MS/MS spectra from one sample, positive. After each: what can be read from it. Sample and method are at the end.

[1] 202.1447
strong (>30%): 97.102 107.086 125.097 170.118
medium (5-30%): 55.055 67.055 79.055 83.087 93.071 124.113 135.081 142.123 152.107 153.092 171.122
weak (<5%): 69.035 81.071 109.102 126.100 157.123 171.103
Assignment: Ion C10H20NO3+, likely [M+H]+ of C10H19NO3; structure open. Likely class: Fatty Acyls. Retention 6.1 min.
Peak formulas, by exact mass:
m/z 55.055 C4H7+
m/z 67.055 C5H7+
m/z 79.055 C6H7+
m/z 81.071 C6H9+
m/z 83.087 C6H11+
m/z 93.071 C7H9+
m/z 97.102 C7H13+
m/z 107.086 C8H11+ (C2H9NO3 lost)
m/z 124.113 C8H14N+ (C2H6O3 lost)
m/z 125.097 C8H13O+ (C2H7NO2 lost)
m/z 142.123 C8H16NO+ (C2H4O2 lost)
m/z 152.107 C9H14NO+ (CH6O2 lost)
m/z 153.092 C9H13O2+ (CH7NO lost)
m/z 170.118 C9H16NO2+ (CH4O lost)
Candidates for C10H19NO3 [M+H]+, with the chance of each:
42% methyl 9-amino-9-oxononanoate, COC(=O)CCCCCCCC(N)=O
3% 10-amino-10-oxodecanoic acid, NC(=O)CCCCCCCCC(=O)O
3% 8-amino-3,6-dimethyl-8-oxooctanoic acid, CC(CCC(C)CC(=O)O)CC(N)=O
52% other

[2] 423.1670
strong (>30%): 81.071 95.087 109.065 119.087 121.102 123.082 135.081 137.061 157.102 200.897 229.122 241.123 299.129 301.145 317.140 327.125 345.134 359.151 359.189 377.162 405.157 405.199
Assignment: Composition C21H27O9+; not identified further. Retention 6.1 min.
Peak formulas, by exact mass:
m/z 81.071 C6H9+
m/z 95.087 C7H11+
m/z 109.065 C7H9O+
m/z 119.087 C9H11+
m/z 137.061 C8H9O2+
m/z 157.102 C12H13+
m/z 241.123 C16H17O2+
m/z 299.129 C18H19O4+
m/z 301.145 C18H21O4+
m/z 317.140 C18H21O5+
m/z 327.125 C19H19O5+ (C2H8O4 lost)
m/z 345.134 C19H21O6+ (C2H6O3 lost)
m/z 359.151 C20H23O6+ (CH2O2 + H2O lost)
m/z 377.162 C20H25O7+ (CH2O2 lost)
m/z 405.157 C21H25O8+ (H2O lost)

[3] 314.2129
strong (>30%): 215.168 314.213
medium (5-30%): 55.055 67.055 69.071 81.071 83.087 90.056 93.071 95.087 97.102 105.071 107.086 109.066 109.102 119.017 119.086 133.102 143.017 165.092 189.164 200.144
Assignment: Ion C20H28NO2+; neutral C20H27NO2, RDBE 8; structure open. Retention 6.1 min.
Peak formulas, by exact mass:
m/z 55.055 C4H7+
m/z 67.055 C5H7+
m/z 69.071 C5H9+
m/z 81.071 C6H9+
m/z 83.087 C6H11+
m/z 90.056 C3H8NO2+
m/z 93.071 C7H9+
m/z 95.087 C7H11+
m/z 97.102 C7H13+
m/z 105.071 C8H9+
m/z 107.086 C8H11+
m/z 109.066 C7H9O+
m/z 109.102 C8H13+
m/z 119.086 C9H11+
m/z 165.092 C10H13O2+
m/z 189.164 C14H21+
m/z 200.144 C14H18N+
m/z 215.168 C15H21N+•
m/z 314.213 C20H28NO2+ precursor

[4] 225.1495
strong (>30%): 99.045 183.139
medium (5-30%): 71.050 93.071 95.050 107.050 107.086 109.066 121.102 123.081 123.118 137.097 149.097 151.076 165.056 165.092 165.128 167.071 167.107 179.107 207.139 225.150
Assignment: Composition C13H21O3+; not identified further. Retention 6.1 min.
Peak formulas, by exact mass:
m/z 71.050 C4H7O+
m/z 93.071 C7H9+
m/z 95.050 C6H7O+
m/z 99.045 C5H7O2+
m/z 107.050 C7H7O+
m/z 107.086 C8H11+
m/z 109.066 C7H9O+
m/z 123.118 C9H15+
m/z 137.097 C9H13O+ (C4H8O2 lost)
m/z 149.097 C10H13O+ (C3H8O2 lost)
m/z 151.076 C9H11O2+ (C4H10O lost)
m/z 165.092 C10H13O2+ (C3H8O lost)
m/z 165.128 C11H17O+ (C2H4O2 lost)
m/z 167.071 C9H11O3+ (C4H10 lost)
m/z 167.107 C10H15O2+ (C3H6O lost)
m/z 179.107 C11H15O2+ (C2H6O lost)
m/z 183.139 C11H19O2+ (C2H2O lost)
m/z 207.139 C13H19O2+ (H2O lost)
m/z 225.150 C13H21O3+ precursor

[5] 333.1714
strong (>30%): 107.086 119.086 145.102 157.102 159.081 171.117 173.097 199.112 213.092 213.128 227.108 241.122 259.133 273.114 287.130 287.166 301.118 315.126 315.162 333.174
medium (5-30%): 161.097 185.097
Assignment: Unknown. Retention 6.1 min.

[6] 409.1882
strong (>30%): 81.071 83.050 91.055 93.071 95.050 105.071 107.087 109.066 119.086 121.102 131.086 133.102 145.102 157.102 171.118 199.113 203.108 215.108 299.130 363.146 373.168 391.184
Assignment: Ion C21H29O8+, likely [M+H]+ of C21H28O8; structure open. Retention 6.2 min.
Peak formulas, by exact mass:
m/z 81.071 C6H9+
m/z 83.050 C5H7O+
m/z 91.055 C7H7+
m/z 93.071 C7H9+
m/z 95.050 C6H7O+
m/z 105.071 C8H9+
m/z 107.087 C8H11+
m/z 109.066 C7H9O+
m/z 119.086 C9H11+
m/z 131.086 C10H11+
m/z 145.102 C11H13+
m/z 157.102 C12H13+
m/z 171.118 C13H15+
m/z 199.113 C14H15O+
m/z 203.108 C13H15O2+
m/z 215.108 C14H15O2+
m/z 299.130 C18H19O4+
m/z 363.146 C19H23O7+ (C2H6O lost)
m/z 373.168 C21H25O6+ (2 H2O lost)

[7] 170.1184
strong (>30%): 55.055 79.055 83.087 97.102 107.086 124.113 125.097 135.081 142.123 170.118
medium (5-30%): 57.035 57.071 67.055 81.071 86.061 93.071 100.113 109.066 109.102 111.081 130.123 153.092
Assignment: Composition C9H16NO2+; not identified further. Retention 6.2 min.
Peak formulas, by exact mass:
m/z 55.055 C4H7+
m/z 57.035 C3H5O+
m/z 57.071 C4H9+
m/z 67.055 C5H7+
m/z 79.055 C6H7+ (C3H9NO2 lost)
m/z 81.071 C6H9+ (C3H7NO2 lost)
m/z 83.087 C6H11+ (C3H5NO2 lost)
m/z 86.061 C4H8NO+ (C5H8O lost)
m/z 93.071 C7H9+ (C2H7NO2 lost)
m/z 97.102 C7H13+ (C2H3NO2 lost)
m/z 100.113 C6H14N+ (C3H2O2 lost)
m/z 107.086 C8H11+ (CH5NO2 lost)
m/z 109.066 C7H9O+ (C2H7NO lost)
m/z 109.102 C8H13+ (CH3NO2 lost)
m/z 111.081 C7H11O+ (C2H5NO lost)
m/z 124.113 C8H14N+ (CH2O2 lost)
m/z 125.097 C8H13O+ (CH3NO lost)
m/z 142.123 C8H16NO+ (CO lost)
m/z 153.092 C9H13O2+ (NH3 lost)
m/z 170.118 C9H16NO2+ precursor
Candidates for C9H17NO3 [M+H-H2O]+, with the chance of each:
10% 9-amino-9-oxononanoic acid, NC(=O)CCCCCCCC(=O)O
90% other

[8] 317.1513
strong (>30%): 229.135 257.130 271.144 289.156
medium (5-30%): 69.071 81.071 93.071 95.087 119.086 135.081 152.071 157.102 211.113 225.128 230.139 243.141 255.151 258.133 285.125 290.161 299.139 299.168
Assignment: Composition C17H21N2O4+; not identified further. Retention 6.2 min.
Peak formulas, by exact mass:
m/z 69.071 C5H9+
m/z 81.071 C6H9+
m/z 93.071 C7H9+
m/z 95.087 C7H11+
m/z 119.086 C9H11+
m/z 152.071 C8H10NO2+
m/z 157.102 C12H13+
m/z 211.113 C15H15O+
m/z 225.128 C16H17O+ (CH4N2O3 lost)
m/z 229.135 C14H17N2O+ (C3H4O3 lost)
m/z 243.141 C16H19O2+ (CH2N2O2 lost)
m/z 255.151 C16H19N2O+ (CH2O3 lost)
m/z 257.130 C15H17N2O2+ (C2H4O2 lost)
m/z 285.125 C16H17N2O3+ (CH4O lost)
m/z 289.156 C16H21N2O3+ (CO lost)

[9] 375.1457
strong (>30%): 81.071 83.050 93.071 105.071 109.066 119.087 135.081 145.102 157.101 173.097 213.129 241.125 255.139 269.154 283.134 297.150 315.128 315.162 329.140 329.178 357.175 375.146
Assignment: Ion C20H23O7+, likely [M+H]+ of C20H22O7; structure open. Retention 6.2 min.
Peak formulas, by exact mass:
m/z 81.071 C6H9+
m/z 83.050 C5H7O+
m/z 93.071 C7H9+
m/z 105.071 C8H9+
m/z 109.066 C7H9O+
m/z 119.087 C9H11+
m/z 145.102 C11H13+
m/z 157.101 C12H13+
m/z 173.097 C12H13O+
m/z 213.129 C15H17O+
m/z 241.125 C16H17O2+
m/z 255.139 C17H19O2+
m/z 269.154 C18H21O2+
m/z 283.134 C18H19O3+ (C2H4O4 lost)
m/z 297.150 C19H21O3+ (CH2O4 lost)
m/z 329.140 C19H21O5+ (CH2O2 lost)
m/z 375.146 C20H23O7+ precursor

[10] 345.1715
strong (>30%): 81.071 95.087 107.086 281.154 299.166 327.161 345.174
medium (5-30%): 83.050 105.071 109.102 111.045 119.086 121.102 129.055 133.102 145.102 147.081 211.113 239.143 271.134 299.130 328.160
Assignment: Composition C20H25O5+; not identified further. Retention 6.2 min.
Peak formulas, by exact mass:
m/z 81.071 C6H9+
m/z 83.050 C5H7O+
m/z 95.087 C7H11+
m/z 105.071 C8H9+
m/z 107.086 C8H11+
m/z 109.102 C8H13+
m/z 111.045 C6H7O2+
m/z 119.086 C9H11+
m/z 129.055 C6H9O3+
m/z 145.102 C11H13+
m/z 147.081 C10H11O+
m/z 211.113 C15H15O+
m/z 239.143 C17H19O+
m/z 271.134 C17H19O3+ (C3H6O2 lost)
m/z 281.154 C19H21O2+ (CH2O2 + H2O lost)
m/z 299.130 C18H19O4+ (C2H6O lost)
m/z 299.166 C19H23O3+ (CH2O2 lost)
m/z 327.161 C20H23O4+ (H2O lost)
m/z 345.174 C20H25O5+ precursor

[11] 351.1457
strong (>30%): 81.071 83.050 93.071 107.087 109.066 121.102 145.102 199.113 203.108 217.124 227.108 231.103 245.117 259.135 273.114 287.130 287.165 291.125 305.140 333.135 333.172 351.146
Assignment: Ion C18H23O7+, likely [M+H]+ of C18H22O7; structure open. Retention 6.3 min.
Peak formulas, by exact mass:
m/z 81.071 C6H9+
m/z 83.050 C5H7O+
m/z 93.071 C7H9+
m/z 107.087 C8H11+
m/z 109.066 C7H9O+
m/z 145.102 C11H13+
m/z 199.113 C14H15O+
m/z 203.108 C13H15O2+
m/z 217.124 C14H17O2+
m/z 227.108 C15H15O2+
m/z 231.103 C14H15O3+
m/z 259.135 C16H19O3+ (C2H4O4 lost)
m/z 273.114 C16H17O4+ (C2H6O3 lost)
m/z 287.130 C17H19O4+ (CH2O2 + H2O lost)
m/z 291.125 C16H19O5+ (C2H4O2 lost)
m/z 305.140 C17H21O5+ (CH2O2 lost)
m/z 333.135 C18H21O6+ (H2O lost)
m/z 351.146 C18H23O7+ precursor

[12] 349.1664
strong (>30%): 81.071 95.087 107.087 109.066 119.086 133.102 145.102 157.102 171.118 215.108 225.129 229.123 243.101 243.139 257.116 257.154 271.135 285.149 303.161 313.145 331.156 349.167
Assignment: Ion C19H25O6+, likely [M+H]+ of C19H24O6; structure open. Retention 6.3 min.
Peak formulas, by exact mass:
m/z 81.071 C6H9+
m/z 95.087 C7H11+
m/z 107.087 C8H11+
m/z 109.066 C7H9O+
m/z 119.086 C9H11+
m/z 145.102 C11H13+
m/z 157.102 C12H13+
m/z 171.118 C13H15+
m/z 215.108 C14H15O2+
m/z 225.129 C16H17O+
m/z 229.123 C15H17O2+
m/z 243.139 C16H19O2+
m/z 257.154 C17H21O2+ (C2H4O4 lost)
m/z 271.135 C17H19O3+ (C2H6O3 lost)
m/z 285.149 C18H21O3+ (CH2O2 + H2O lost)
m/z 303.161 C18H23O4+ (CH2O2 lost)
m/z 313.145 C19H21O4+ (2 H2O lost)
m/z 331.156 C19H23O5+ (H2O lost)
m/z 349.167 C19H25O6+ precursor

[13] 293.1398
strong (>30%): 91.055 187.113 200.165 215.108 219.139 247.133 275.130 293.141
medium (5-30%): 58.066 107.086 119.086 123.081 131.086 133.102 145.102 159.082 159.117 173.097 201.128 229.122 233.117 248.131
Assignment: Composition C16H21O5+; not identified further. Retention 6.3 min.
Peak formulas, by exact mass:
m/z 91.055 C7H7+
m/z 107.086 C8H11+
m/z 119.086 C9H11+
m/z 131.086 C10H11+
m/z 145.102 C11H13+
m/z 159.082 C11H11O+
m/z 159.117 C12H15+
m/z 173.097 C12H13O+
m/z 187.113 C13H15O+
m/z 201.128 C14H17O+ (C2H4O4 lost)
m/z 215.108 C14H15O2+ (C2H6O3 lost)
m/z 219.139 C14H19O2+ (C2H2O3 lost)
m/z 247.133 C15H19O3+ (CH2O2 lost)
m/z 275.130 C16H19O4+ (H2O lost)
m/z 293.141 C16H21O5+ precursor

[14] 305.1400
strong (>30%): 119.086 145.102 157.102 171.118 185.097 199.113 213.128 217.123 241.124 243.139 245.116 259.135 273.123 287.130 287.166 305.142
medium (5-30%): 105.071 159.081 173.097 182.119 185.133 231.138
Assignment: Composition C17H21O5+; not identified further. Retention 6.3 min.
Peak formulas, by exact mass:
m/z 105.071 C8H9+
m/z 119.086 C9H11+
m/z 145.102 C11H13+
m/z 157.102 C12H13+
m/z 159.081 C11H11O+
m/z 171.118 C13H15+
m/z 173.097 C12H13O+
m/z 185.097 C13H13O+
m/z 185.133 C14H17+
m/z 199.113 C14H15O+
m/z 213.128 C15H17O+ (C2H4O4 lost)
m/z 217.123 C14H17O2+ (C3H4O3 lost)
m/z 241.124 C16H17O2+ (CH2O2 + H2O lost)
m/z 243.139 C16H19O2+ (CH2O3 lost)
m/z 259.135 C16H19O3+ (CH2O2 lost)
m/z 287.130 C17H19O4+ (H2O lost)
m/z 305.142 C17H21O5+ precursor

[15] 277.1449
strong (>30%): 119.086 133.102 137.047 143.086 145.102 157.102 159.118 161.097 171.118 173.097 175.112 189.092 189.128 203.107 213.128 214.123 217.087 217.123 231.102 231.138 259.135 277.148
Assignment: Unassigned. Retention 6.3 min.

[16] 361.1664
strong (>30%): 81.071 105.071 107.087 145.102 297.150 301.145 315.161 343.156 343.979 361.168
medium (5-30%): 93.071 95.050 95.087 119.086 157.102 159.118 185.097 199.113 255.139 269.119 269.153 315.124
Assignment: Ion C20H25O6+, likely [M+H]+ of C20H24O6; structure open. Retention 6.3 min.
Peak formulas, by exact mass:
m/z 81.071 C6H9+
m/z 93.071 C7H9+
m/z 95.050 C6H7O+
m/z 95.087 C7H11+
m/z 105.071 C8H9+
m/z 107.087 C8H11+
m/z 119.086 C9H11+
m/z 145.102 C11H13+
m/z 157.102 C12H13+
m/z 159.118 C12H15+
m/z 185.097 C13H13O+
m/z 199.113 C14H15O+
m/z 255.139 C17H19O2+
m/z 269.119 C17H17O3+ (C3H8O3 lost)
m/z 297.150 C19H21O3+ (CH2O2 + H2O lost)
m/z 301.145 C18H21O4+ (C2H4O2 lost)
m/z 315.124 C18H19O5+ (C2H6O lost)
m/z 315.161 C19H23O4+ (CH2O2 lost)
m/z 343.156 C20H23O5+ (H2O lost)
m/z 361.168 C20H25O6+ precursor

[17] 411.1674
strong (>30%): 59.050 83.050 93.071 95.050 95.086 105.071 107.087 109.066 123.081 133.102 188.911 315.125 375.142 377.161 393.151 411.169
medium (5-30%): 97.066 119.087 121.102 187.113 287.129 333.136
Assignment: Ion C20H27O9+, likely [M+H]+ of C20H26O9; structure open. Retention 6.3 min.
Peak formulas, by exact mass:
m/z 59.050 C3H7O+
m/z 83.050 C5H7O+
m/z 93.071 C7H9+
m/z 95.050 C6H7O+
m/z 95.086 C7H11+
m/z 97.066 C6H9O+
m/z 105.071 C8H9+
m/z 107.087 C8H11+
m/z 109.066 C7H9O+
m/z 119.087 C9H11+
m/z 187.113 C13H15O+
m/z 287.129 C17H19O4+
m/z 315.125 C18H19O5+ (C2H8O4 lost)
m/z 333.136 C18H21O6+ (C2H6O3 lost)
m/z 411.169 C20H27O9+ precursor

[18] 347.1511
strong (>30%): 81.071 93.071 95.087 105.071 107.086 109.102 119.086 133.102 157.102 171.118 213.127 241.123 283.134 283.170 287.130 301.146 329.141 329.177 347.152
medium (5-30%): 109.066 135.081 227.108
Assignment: Composition C19H23O6+; not identified further. Retention 6.4 min.
Peak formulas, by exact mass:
m/z 81.071 C6H9+
m/z 93.071 C7H9+
m/z 95.087 C7H11+
m/z 105.071 C8H9+
m/z 107.086 C8H11+
m/z 109.066 C7H9O+
m/z 109.102 C8H13+
m/z 119.086 C9H11+
m/z 157.102 C12H13+
m/z 171.118 C13H15+
m/z 227.108 C15H15O2+
m/z 241.123 C16H17O2+
m/z 283.134 C18H19O3+ (CH2O2 + H2O lost)
m/z 287.130 C17H19O4+ (C2H4O2 lost)
m/z 301.146 C18H21O4+ (CH2O2 lost)
m/z 329.141 C19H21O5+ (H2O lost)
m/z 347.152 C19H23O6+ precursor

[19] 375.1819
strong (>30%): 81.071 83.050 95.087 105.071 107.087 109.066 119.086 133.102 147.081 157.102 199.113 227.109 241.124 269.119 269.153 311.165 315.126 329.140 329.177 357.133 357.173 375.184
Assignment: Composition C21H27O6+; not identified further. Retention 6.4 min.
Peak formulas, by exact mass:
m/z 81.071 C6H9+
m/z 83.050 C5H7O+
m/z 95.087 C7H11+
m/z 105.071 C8H9+
m/z 107.087 C8H11+
m/z 109.066 C7H9O+
m/z 119.086 C9H11+
m/z 147.081 C10H11O+
m/z 157.102 C12H13+
m/z 199.113 C14H15O+
m/z 227.109 C15H15O2+
m/z 241.124 C16H17O2+
m/z 269.119 C17H17O3+
m/z 311.165 C20H23O3+ (CH2O2 + H2O lost)
m/z 315.126 C18H19O5+ (C3H8O lost)
m/z 329.140 C19H21O5+ (C2H6O lost)
m/z 329.177 C20H25O4+ (CH2O2 lost)
m/z 357.173 C21H25O5+ (H2O lost)
m/z 375.184 C21H27O6+ precursor

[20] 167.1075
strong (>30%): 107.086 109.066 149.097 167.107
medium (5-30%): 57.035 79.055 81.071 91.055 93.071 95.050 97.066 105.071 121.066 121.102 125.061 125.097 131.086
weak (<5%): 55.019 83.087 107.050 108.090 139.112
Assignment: Composition C10H15O2+; not identified further. Retention 6.4 min.
Peak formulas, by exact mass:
m/z 55.019 C3H3O+
m/z 57.035 C3H5O+
m/z 79.055 C6H7+ (C4H8O2 lost)
m/z 81.071 C6H9+ (C4H6O2 lost)
m/z 83.087 C6H11+ (C4H4O2 lost)
m/z 91.055 C7H7+ (C3H8O2 lost)
m/z 93.071 C7H9+ (C3H6O2 lost)
m/z 95.050 C6H7O+ (C4H8O lost)
m/z 97.066 C6H9O+ (C4H6O lost)
m/z 105.071 C8H9+ (C2H6O2 lost)
m/z 107.050 C7H7O+ (C3H8O lost)
m/z 107.086 C8H11+ (C2H4O2 lost)
m/z 109.066 C7H9O+ (C3H6O lost)
m/z 121.066 C8H9O+ (C2H6O lost)
m/z 125.061 C7H9O2+ (C3H6 lost)
m/z 125.097 C8H13O+ (C2H2O lost)
m/z 131.086 C10H11+ (2 H2O lost)
m/z 139.112 C9H15O+ (CO lost)
m/z 149.097 C10H13O+ (H2O lost)
m/z 167.107 C10H15O2+ precursor

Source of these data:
Listed for the study as a whole: Synechococcus, environmental samples
Mass spectrometer: Q Exactive
Method: Pos mode, MS2
Project: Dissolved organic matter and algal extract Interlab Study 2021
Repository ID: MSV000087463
